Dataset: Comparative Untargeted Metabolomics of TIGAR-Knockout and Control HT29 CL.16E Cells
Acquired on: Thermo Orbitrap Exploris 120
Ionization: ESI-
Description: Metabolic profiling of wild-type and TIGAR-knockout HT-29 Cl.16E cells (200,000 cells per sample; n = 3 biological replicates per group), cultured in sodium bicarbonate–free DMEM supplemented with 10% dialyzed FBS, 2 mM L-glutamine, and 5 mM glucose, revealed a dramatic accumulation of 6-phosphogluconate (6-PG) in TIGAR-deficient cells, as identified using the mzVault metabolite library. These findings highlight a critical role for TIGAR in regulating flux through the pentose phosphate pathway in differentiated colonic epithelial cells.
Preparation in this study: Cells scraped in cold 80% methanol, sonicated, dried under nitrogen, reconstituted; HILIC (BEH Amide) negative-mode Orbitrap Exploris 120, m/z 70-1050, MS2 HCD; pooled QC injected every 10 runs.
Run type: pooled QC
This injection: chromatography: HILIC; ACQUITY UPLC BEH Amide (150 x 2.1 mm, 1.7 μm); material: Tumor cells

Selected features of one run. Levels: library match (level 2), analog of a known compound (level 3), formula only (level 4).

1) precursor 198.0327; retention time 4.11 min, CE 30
Large [above 15% of base peak]: 72.0091 [C2H2NO2-], 125.0164 [C7H6Cl- (loss of C2H3NO2)], 126.0560 [C6H8NO2- (loss of C3HCl)], 137.0163 [C8H6Cl- (loss of CH3NO2)], 181.0062 [C9H6ClO2- (loss of NH3)], 198.0325 [C9H9ClNO2- precursor] | Small [below 15%]: 116.0502 [C8H6N- (loss of CH3ClO2)], 118.0661 [C8H8N- (loss of CHClO2)], 162.0562 [C9H8NO2- (loss of HCl)], 178.9837, 182.0090
Ion C9H9ClNO2-, likely [M-H]- of C9H10ClNO2; structure open. Class: Carboxylic acids and derivatives. (p = 0.99).
Candidates for C9H10ClNO2 [M-H]-, with the chance of each: 2-Chloro-phenylalanine, NC(Cc1ccccc1Cl)C(=O)O: 0.58; 3-chloro-phenylalanine, NC(Cc1cccc(Cl)c1)C(=O)O: 0.04; none of these: 0.38

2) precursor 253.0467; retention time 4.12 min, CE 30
Large [above 15% of base peak]: 74.0247 [C2H4NO2-], 97.0409 [C4H5N2O-], 125.0357 [C5H5N2O2-], 137.0721 [C7H9N2O-], 139.0514 [C6H7N2O2-], 147.0566 [C8H7N2O-], 165.0673 [C8H9N2O2- (loss of C2O4)], 178.0148, 181.0621 [C8H9N2O3- (loss of C2O3)], 202.0788, 203.0865, 225.0517 [C9H9N2O5- (loss of CO)] | Small [below 15%]: 57.9758, 98.0250, 99.0091 [C4H3O3-], 108.0460 [C6H6NO-], 109.0410 [C5H5N2O-], 122.0620 [C7H8NO-], 124.0407 [C6H6NO2-], 134.0254 [C7H4NO2-], 138.0565 [C7H8NO2-], 150.0206, 151.0517 [C7H7N2O2-], 152.0359 [C7H6NO3-], 153.0676 [C7H9N2O2- (loss of C3O4)], 163.0517 [C8H7N2O2- (loss of C2H2O4)], 191.0465 [C9H7N2O3- (loss of CH2O3)], 209.0580, 226.0552, 253.0471 [C10H9N2O6- precursor]
Ion formula C10H9N2O6-; adduct and structure open. Class: Carboxylic acids and derivatives. (p = 0.99)

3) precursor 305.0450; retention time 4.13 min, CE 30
Large [above 15% of base peak]: 74.0249 [C2H4NO2-], 125.0358 [C5H5N2O2-], 127.0513 [C5H7N2O2-], 140.0719 [C7H10NO2-], 155.0829 [C7H11N2O2-], 160.0076 [C5H6NO3S-], 165.0672 [C8H9N2O2-], 181.0622 [C8H9N2O3-], 209.0572 [C9H9N2O4- (loss of CH4O3S)], 225.0521 [C9H9N2O5- (loss of CH4O2S)], 226.0553, 253.0470 [C10H9N2O6- (loss of H4OS)], 254.0502 | Small [below 15%]: 96.0457 [C5H6NO-], 97.0410 [C4H5N2O-], 99.0566 [C4H7N2O-], 100.0042 [C3H2NO3-], 108.0457 [C6H6NO-], 112.0406 [C5H6NO2-], 112.0770 [C6H10NO-], 124.0407 [C6H6NO2-], 126.0561 [C6H8NO2-], 137.0723 [C7H9N2O-], 143.0466 [C5H7N2O3-], 152.0358 [C7H6NO3-], 161.0110, 166.0702, 178.0149, 179.0465 [C8H7N2O3-], 183.0781 [C8H11N2O3-], 191.0464 [C9H7N2O3-], 199.0732 [C8H11N2O4-], 202.0788, 227.0683, 271.0580 [C10H11N2O7- (loss of H2S)], 305.0454 [C10H13N2O7S- precursor]
Ion formula probably C10H13N2O7S-. (p = 0.81)

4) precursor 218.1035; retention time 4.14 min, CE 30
Large [above 15% of base peak]: 71.0139 [C3H3O2-], 88.0404 [C3H6NO2-], 146.0823 [C6H12NO3- (loss of C3H4O2)], 202.0788, 203.0862, 218.1045 [C9H16NO5- precursor] | Small [below 15%]: 71.0503 [C4H7O-], 74.0248 [C2H4NO2-], 86.0250 [C3H4NO2-], 87.0091 [C3H3O3-], 94.9809, 98.0254, 98.0616, 119.9761, 124.0074, 131.0616, 143.0619, 180.9916, 190.9921
Ion C9H16NO5-, likely [M-H]- of C9H17NO5; structure open. (p = 0.98).
Candidates for C9H17NO5 [M-H]-, with the chance of each: pantothenic acid, CC(C)(CO)C(O)C(=O)NCCC(=O)O: 0.16; none of these: 0.84

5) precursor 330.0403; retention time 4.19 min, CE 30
Large [above 15% of base peak]: 57.9757 [CNS-], 155.0827, 165.0670 [C8H9N2O2-], 181.0620 [C8H9N2O3-], 191.0464 [C9H7N2O3-], 202.0788, 209.0568 [C9H9N2O4-], 225.0518 [C9H9N2O5-], 253.0468 [C10H9N2O6- (loss of CH3NOS)], 271.0573 [C10H11N2O7- (loss of CHNS)] | Small [below 15%]: 74.0248 [C2H4NO2-], 96.0453 [C5H6NO-], 100.0040 [C3H2NO3-], 108.0456 [C6H6NO-], 112.0769, 122.0614 [C7H8NO-], 124.0402 [C6H6NO2-], 125.0359 [C5H5N2O2-], 126.0559 [C6H8NO2-], 127.0514 [C5H7N2O2-], 137.0722 [C7H9N2O-], 139.0508 [C6H7N2O2-], 140.0717 [C7H10NO2-], 143.0463 [C5H7N2O3-], 147.0566 [C8H7N2O-], 151.0512 [C7H7N2O2-], 152.0355 [C7H6NO3-], 166.0511 [C8H8NO3-], 178.0147, 179.0463 [C8H7N2O3-], 183.0778 [C8H11N2O3-], 196.0254 [C8H6NO5-], 199.0728 [C8H11N2O4-], 203.0866, 226.0553, 227.0676 [C9H11N2O5-]
Ion C11H12N3O7S-, likely [M-H]- of C11H13N3O7S; structure open. (p = 0.92)

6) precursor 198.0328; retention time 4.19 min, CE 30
Large [above 15% of base peak]: 72.0091 [C2H2NO2-], 125.0164 [C7H6Cl- (loss of C2H3NO2)], 126.0561 [C6H8NO2- (loss of C3HCl)], 137.0164 [C8H6Cl- (loss of CH3NO2)], 181.0063 [C9H6ClO2- (loss of NH3)], 198.0328 [C9H9ClNO2- precursor] | Small [below 15%]: 116.0509 [C8H6N- (loss of CH3ClO2)], 118.0665 [C8H8N- (loss of CHClO2)], 155.0828, 162.0563 [C9H8NO2- (loss of HCl)], 178.9840, 182.0098
Ion C9H9ClNO2-, likely [M-H]- of C9H10ClNO2; structure open. Class: Carboxylic acids and derivatives. (p = 0.99).
Candidates for C9H10ClNO2 [M-H]-, with the chance of each: 2-Chloro-phenylalanine, NC(Cc1ccccc1Cl)C(=O)O: 0.59; 3-chloro-phenylalanine, NC(Cc1cccc(Cl)c1)C(=O)O: 0.04; none of these: 0.37

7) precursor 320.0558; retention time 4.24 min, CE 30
Large [above 15% of base peak]: 73.9706 [CNOS-], 74.0246 [C2H4NO2-], 100.0039 [C3H2NO3-], 105.9967 [C2H4NO2S-], 124.0402 [C6H6NO2-], 125.0355 [C5H5N2O2-], 140.0176 [C6H6NOS-], 152.0350 [C7H6NO3-], 155.0826 [C7H11N2O2-], 165.0668 [C8H9N2O2-], 175.0182 [C5H7N2O3S-], 181.0617 [C8H9N2O3-], 196.0250 [C8H6NO5-], 202.0788, 203.0861, 209.0565 [C9H9N2O4-], 225.0515 [C9H9N2O5- (loss of CH5NO2S)], 253.0463 [C10H9N2O6- (loss of H5NOS)], 303.0294 [C10H11N2O7S- (loss of NH3)] | Small [below 15%]: 97.0404 [C4H5N2O-], 98.0246 [C4H4NO2-], 126.0556 [C6H8NO2-], 127.0512 [C5H7N2O2-], 137.0718 [C7H9N2O-], 140.0714 [C7H10NO2-], 153.0667 [C7H9N2O2-], 156.0126 [C6H6NO2S-], 158.0278 [C6H8NO2S-], 163.0511 [C8H7N2O2-], 168.0302 [C7H6NO4-], 183.0772 [C8H11N2O3-], 184.0072 [C7H6NO3S-], 227.0669 [C9H11N2O5- (loss of CH3NO2S)], 227.9963 [C8H6NO5S- (loss of C2H8N2O2)], 302.0446 [C10H12N3O6S- (loss of H2O)], 320.0575 [C10H14N3O7S- precursor]
Ion formula C10H14N3O7S-; adduct and structure open. Class: Carboxylic acids and derivatives. (p = 0.94)

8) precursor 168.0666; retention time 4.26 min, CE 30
Large [above 15% of base peak]: 41.9986 [CNO-], 73.0295 [C3H5O2- (loss of C5H5NO)], 76.9700, 96.0287, 98.0249 [C4H4NO2- (loss of C4H6O)], 124.0769 [C7H10NO- (loss of CO2)], 140.0727, 148.9752, 149.0100, 168.0668 [C8H10NO3- precursor]
Ion formula C8H10NO3-; adduct and structure open. (p = 0.94)

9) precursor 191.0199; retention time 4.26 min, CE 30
Large [above 15% of base peak]: 59.0137 [C2H3O2-], 72.9931 [C2HO3-], 85.0297 [C4H5O2-], 87.0085 [C3H3O3-], 110.0360, 111.0090 [C5H3O3- (loss of CH4O4)], 147.0565
Ion C6H7O7-, likely [M-H]- of C6H8O7; structure open. Class: Carboxylic acids and derivatives. (p = 0.94)

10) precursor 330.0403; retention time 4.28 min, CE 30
Large [above 15% of base peak]: 57.9757 [CNS-], 125.0357 [C5H5N2O2-], 155.0826, 165.0670 [C8H9N2O2-], 181.0619 [C8H9N2O3-], 191.0462 [C9H7N2O3-], 202.0788, 209.0569 [C9H9N2O4-], 225.0518 [C9H9N2O5-], 253.0467 [C10H9N2O6- (loss of CH3NOS)], 271.0573 [C10H11N2O7- (loss of CHNS)] | Small [below 15%]: 74.0247 [C2H4NO2-], 96.0455 [C5H6NO-], 100.0040 [C3H2NO3-], 108.0455 [C6H6NO-], 112.0405 [C5H6NO2-], 112.0769, 122.0610 [C7H8NO-], 124.0405 [C6H6NO2-], 126.0560 [C6H8NO2-], 127.0515 [C5H7N2O2-], 137.0722 [C7H9N2O-], 140.0718 [C7H10NO2-], 143.0463 [C5H7N2O3-], 147.0567 [C8H7N2O-], 151.0512 [C7H7N2O2-], 152.0354 [C7H6NO3-], 163.0513 [C8H7N2O2-], 178.0146, 179.0463 [C8H7N2O3-], 183.0774 [C8H11N2O3-], 196.0250 [C8H6NO5-], 199.0723 [C8H11N2O4-], 203.0862, 226.0551, 227.0675 [C9H11N2O5-]
Ion C11H12N3O7S-, likely [M-H]- of C11H13N3O7S; structure open. (p = 0.92)

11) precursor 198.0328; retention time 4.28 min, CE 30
Large [above 15% of base peak]: 72.0091 [C2H2NO2-], 125.0164 [C7H6Cl- (loss of C2H3NO2)], 126.0561 [C6H8NO2- (loss of C3HCl)], 137.0164 [C8H6Cl- (loss of CH3NO2)], 181.0062 [C9H6ClO2- (loss of NH3)], 198.0327 [C9H9ClNO2- precursor] | Small [below 15%]: 116.0505 [C8H6N- (loss of CH3ClO2)], 118.0661 [C8H8N- (loss of CHClO2)], 127.0600, 162.0561 [C9H8NO2- (loss of HCl)], 178.9837, 179.9842, 182.0095
Ion C9H9ClNO2-, likely [M-H]- of C9H10ClNO2; structure open. Class: Carboxylic acids and derivatives. (p = 0.99).
Candidates for C9H10ClNO2 [M-H]-, with the chance of each: 2-Chloro-phenylalanine, NC(Cc1ccccc1Cl)C(=O)O: 0.59; 3-chloro-phenylalanine, NC(Cc1cccc(Cl)c1)C(=O)O: 0.04; none of these: 0.37

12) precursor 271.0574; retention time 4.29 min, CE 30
Large [above 15% of base peak]: 74.0247 [C2H4NO2-], 96.0453 [C5H6NO-], 99.0563 [C4H7N2O-], 100.0038 [C3H2NO3-], 108.0454 [C6H6NO-], 112.0403 [C5H6NO2-], 112.0768, 122.0609 [C7H8NO-], 124.0071, 124.0404 [C6H6NO2-], 125.0357 [C5H5N2O2-], 126.0562 [C6H8NO2-], 127.0512 [C5H7N2O2-], 137.0720 [C7H9N2O-], 140.0714 [C7H10NO2-], 143.0461 [C5H7N2O3-], 151.0508 [C7H7N2O2-], 152.0351 [C7H6NO3-], 155.0825 [C7H11N2O2-], 165.0667 [C8H9N2O2-], 181.0618 [C8H9N2O3- (loss of C2H2O4)], 191.0460 [C9H7N2O3- (loss of CH4O4)], 202.0788, 203.0863, 209.0566 [C9H9N2O4- (loss of CH2O3)], 225.0515 [C9H9N2O5- (loss of CH2O2)], 253.0463 [C10H9N2O6- (loss of H2O)] | Small [below 15%]: 58.0298 [C2H4NO-], 113.0355 [C4H5N2O2-], 138.0561 [C7H8NO2-], 139.0510 [C6H7N2O2-], 147.0563 [C8H7N2O-], 163.0510 [C8H7N2O2-], 178.0145, 179.0459 [C8H7N2O3- (loss of C2H4O4)], 199.0722 [C8H11N2O4- (loss of C2O3)]
Ion formula C10H11N2O7-; adduct and structure open. Class: Carboxylic acids and derivatives. (p = 0.94)

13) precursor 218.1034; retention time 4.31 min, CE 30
Large [above 15% of base peak]: 71.0138 [C3H3O2-], 88.0404 [C3H6NO2-], 131.0614, 146.0822 [C6H12NO3- (loss of C3H4O2)], 202.0788, 203.0861, 218.1045 [C9H16NO5- precursor] | Small [below 15%]: 71.0504 [C4H7O-], 72.9929, 74.0246 [C2H4NO2-], 75.0089, 78.9591, 86.0246 [C3H4NO2-], 87.0088 [C3H3O3-], 94.9809, 96.0454 [C5H6NO-], 98.0247 [C4H4NO2-], 119.0176, 119.9765, 124.0074, 140.0350 [C6H6NO3- (loss of C3H10O2)], 143.0618, 162.9975, 190.9921
Ion C9H16NO5-, likely [M-H]- of C9H17NO5; structure open. (p = 0.99).
Candidates for C9H17NO5 [M-H]-, with the chance of each: pantothenic acid, CC(C)(CO)C(O)C(=O)NCCC(=O)O: 0.17; none of these: 0.83

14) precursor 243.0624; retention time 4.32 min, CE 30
Large [above 15% of base peak]: 128.0354 [C5H6NO3-], 153.0306 [C6H5N2O3- (loss of C3H6O3)], 202.0788 | Small [below 15%]: 58.0298 [C2H4NO-], 73.0294, 74.0248, 100.0040 [C3H2NO3-], 110.0251 [C5H4NO2-], 110.0612 [C6H8NO-], 111.0202 [C4H3N2O2-], 124.0079, 126.0559 [C6H8NO2-], 137.0722 [C7H9N2O-], 137.0973, 140.0352 [C6H6NO3-], 143.0462 [C5H7N2O3-], 154.0339, 183.0413 [C7H7N2O4- (loss of C2H4O2)], 198.1134, 199.1164, 203.0863, 243.0612 [C9H11N2O6- precursor]
Ion formula C9H11N2O6-; adduct and structure open. (p = 0.98)

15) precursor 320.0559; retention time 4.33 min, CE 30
Large [above 15% of base peak]: 73.9706 [CNOS-], 74.0248 [C2H4NO2-], 100.0041 [C3H2NO3-], 105.9969 [C2H4NO2S-], 124.0406 [C6H6NO2-], 125.0360 [C5H5N2O2-], 140.0177 [C6H6NOS-], 152.0353 [C7H6NO3-], 153.0677 [C7H9N2O2-], 155.0826 [C7H11N2O2-], 165.0669 [C8H9N2O2-], 175.0180 [C5H7N2O3S-], 181.0621 [C8H9N2O3-], 183.0778 [C8H11N2O3-], 196.0252 [C8H6NO5-], 202.0788, 203.0864, 209.0569 [C9H9N2O4-], 225.0518 [C9H9N2O5- (loss of CH5NO2S)], 253.0466 [C10H9N2O6- (loss of H5NOS)], 303.0289 [C10H11N2O7S- (loss of NH3)] | Small [below 15%]: 97.0409 [C4H5N2O-], 98.0248 [C4H4NO2-], 112.0408 [C5H6NO2-], 126.0563 [C6H8NO2-], 127.0516 [C5H7N2O2-], 137.0724 [C7H9N2O-], 139.0515 [C6H7N2O2-], 140.0718 [C7H10NO2-], 158.0286 [C6H8NO2S-], 163.0516 [C8H7N2O2-], 168.0305 [C7H6NO4-], 184.0080 [C7H6NO3S-], 227.0680 [C9H11N2O5- (loss of CH3NO2S)], 227.9977 [C8H6NO5S- (loss of C2H8N2O2)], 320.0568 [C10H14N3O7S- precursor]
Ion formula C10H14N3O7S-; adduct and structure open. Class: Carboxylic acids and derivatives. (p = 0.94)

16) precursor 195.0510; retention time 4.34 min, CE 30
Large [above 15% of base peak]: 59.0138 [C2H3O2-], 75.0087 [C2H3O3-], 87.0088 [C3H3O3-], 99.0088 [C4H3O3- (loss of C2H8O4)], 129.0194 [C5H5O4- (loss of CH6O3)], 176.8953, 177.0406 [C6H9O6- (loss of H2O)], 195.0511 [C6H11O7- precursor] | Small [below 15%]: 57.0346 [C3H5O-], 71.0138 [C3H3O2-], 85.0295 [C4H5O2-], 89.0245 [C3H5O3-], 125.0355, 151.0509, 159.0299 [C6H7O5- (loss of 2 H2O)], 176.9266, 177.8950
C6H12O7, [M-H]-: Gluconic acid or an isomer (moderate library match). O=C(O)C(O)C(O)C(O)C(O)CO. Compound class: Organic oxygen compounds / Organooxygen compounds.

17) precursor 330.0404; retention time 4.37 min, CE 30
Large [above 15% of base peak]: 57.9757 [CNS-], 125.0357 [C5H5N2O2-], 155.0826, 165.0669 [C8H9N2O2-], 181.0618 [C8H9N2O3-], 191.0461 [C9H7N2O3-], 202.0788, 209.0568 [C9H9N2O4-], 225.0517 [C9H9N2O5-], 253.0466 [C10H9N2O6- (loss of CH3NOS)], 271.0569 [C10H11N2O7- (loss of CHNS)] | Small [below 15%]: 74.0247 [C2H4NO2-], 96.0454 [C5H6NO-], 100.0041 [C3H2NO3-], 108.0453 [C6H6NO-], 112.0768, 122.0613 [C7H8NO-], 124.0404 [C6H6NO2-], 126.0560 [C6H8NO2-], 127.0513 [C5H7N2O2-], 137.0718 [C7H9N2O-], 139.0513 [C6H7N2O2-], 140.0717 [C7H10NO2-], 143.0462 [C5H7N2O3-], 147.0563 [C8H7N2O-], 151.0515 [C7H7N2O2-], 152.0353 [C7H6NO3-], 163.0509 [C8H7N2O2-], 178.0149, 179.0461 [C8H7N2O3-], 183.0774 [C8H11N2O3-], 196.0250 [C8H6NO5-], 199.0725 [C8H11N2O4-], 203.0859, 226.0556, 227.0672 [C9H11N2O5-]
Ion C11H12N3O7S-, likely [M-H]- of C11H13N3O7S; structure open. (p = 0.92)

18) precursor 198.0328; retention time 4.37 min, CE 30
Large [above 15% of base peak]: 72.0091 [C2H2NO2-], 125.0163 [C7H6Cl- (loss of C2H3NO2)], 126.0560 [C6H8NO2- (loss of C3HCl)], 137.0164 [C8H6Cl- (loss of CH3NO2)], 178.9835, 181.0062 [C9H6ClO2- (loss of NH3)], 198.0329 [C9H9ClNO2- precursor] | Small [below 15%]: 70.0300, 84.0457, 116.0511 [C8H6N- (loss of CH3ClO2)], 118.0662 [C8H8N- (loss of CHClO2)], 127.0595, 154.9473, 162.0561 [C9H8NO2- (loss of HCl)], 179.9837, 182.0098
Ion C9H9ClNO2-, likely [M-H]- of C9H10ClNO2; structure open. Class: Carboxylic acids and derivatives. (p = 0.99).
Candidates for C9H10ClNO2 [M-H]-, with the chance of each: 2-Chloro-phenylalanine, NC(Cc1ccccc1Cl)C(=O)O: 0.59; 3-chloro-phenylalanine, NC(Cc1cccc(Cl)c1)C(=O)O: 0.04; none of these: 0.37
